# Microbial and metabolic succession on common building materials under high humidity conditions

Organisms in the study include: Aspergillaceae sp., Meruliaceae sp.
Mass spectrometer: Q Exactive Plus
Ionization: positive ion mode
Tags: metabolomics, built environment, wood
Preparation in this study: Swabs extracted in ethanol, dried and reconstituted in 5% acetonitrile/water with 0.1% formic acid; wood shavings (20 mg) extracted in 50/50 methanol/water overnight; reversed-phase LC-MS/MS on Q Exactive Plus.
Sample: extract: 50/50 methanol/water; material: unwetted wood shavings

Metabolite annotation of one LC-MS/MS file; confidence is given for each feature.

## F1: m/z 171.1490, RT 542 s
69.0333	6 C4H5O+ (loss of C5H14N2)
69.0697	7 C5H9+ (loss of C4H10N2O)
72.0442	24 C3H6NO+ (loss of C6H13N)
72.9367	7
83.0849	5 C6H11+ (loss of C3H8N2O)
89.0707	46 C3H9N2O+ (loss of C6H10)
107.0854	7 C8H11+ (loss of CH8N2O)
111.0809	6 C7H11O+ (loss of C2H8N2)
125.0960	20 C8H13O+ (loss of CH6N2)
130.9663	25
135.1167	8
153.0913	10
162.9502	8
166.8809	9
171.1490	100 precursor
Call: C9H19N2O+; most likely C9H18N2O as [M+H]+. No structure assigned. Estimated probability 0.98.
Chance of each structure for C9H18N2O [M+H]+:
- 3-Cyclohexyl-1,1-dimethylurea, CN(C)C(=O)NC1CCCCC1: 0.18
- 3-(cyclohexylamino)propanamide, NC(=O)CCNC1CCCCC1: 0.04
- other: 0.78

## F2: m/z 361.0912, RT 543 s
73.8804	5
137.0595	28 C8H9O2+
149.0592	7 C9H9O2+
163.0748	8 C10H11O2+ (loss of C8H6O6)
167.0335	9 C8H7O4+ (loss of C10H10O4)
167.0693	6 C9H11O3+ (loss of C9H6O5)
206.0218	7
210.2197	6
219.1568	6
224.0309	13 C10H8O6+•
269.0441	13 C15H9O5+ (loss of C3H8O3)
285.0749	11 C16H13O5+ (loss of C2H4O3)
301.0705	32 C16H13O6+ (loss of C2H4O2)
314.0403	11 C16H10O7+•
315.0859	23 C17H15O6+ (loss of CH2O2)
328.0567	6
329.0643	69 C17H13O7+ (loss of CH4O)
346.0679	23 C17H14O8+•
361.0901	100 precursor
Call: Ion formula C18H17O8+; adduct and structure open. Estimated probability 0.99.

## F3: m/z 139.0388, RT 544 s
56.9650	24
65.0385	7 C5H5+ (loss of C2H2O3)
69.0697	3
79.0538	3
81.0698	4
83.0489	7 C5H7O+ (loss of C2O2)
93.0334	8 C6H5O+ (loss of CH2O2)
93.0697	10
95.0489	3 C6H7O+ (loss of CO2)
95.0853	6
98.9613	11
111.0439	56 C6H7O2+ (loss of CO)
112.0391	3
116.9716	3
121.1011	7
124.0516	10
139.0388	100 precursor
Call: Ion formula C7H7O3+; adduct and structure open. May be an in-source fragment. Estimated probability 1.00.

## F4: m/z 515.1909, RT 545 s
137.0595	100 C8H9O2+
149.0599	10 C9H9O2+
151.0385	21 C8H7O3+
167.0700	9 C9H11O3+
177.0542	26 C10H9O3+
265.0847	5 C17H13O3+
271.0957	19 C16H15O4+
273.1106	5 C16H17O4+
285.1114	14 C17H17O4+
297.1112	13 C18H17O4+
Call: C27H31O10+; most likely C27H30O10 as [M+H]+. No structure assigned. Estimated probability 0.94.
Chance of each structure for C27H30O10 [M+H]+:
- COc1cc(C(CO)C(=O)c2ccc(OC(CO)C(O)c3ccc(O)c(OC)c3)c(OC)c2)ccc1O: 0.39
- other: 0.61

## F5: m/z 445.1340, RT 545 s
97.0283	100 C5H5O2+
151.0387	33 C8H7O3+
181.0495	22 C9H9O4+
247.0593	33 C13H11O5+ (loss of C6H14O7)
Call: Best ion formula, uncertain: C19H25O12+. Likely class: Tannins. Estimated probability 0.80.
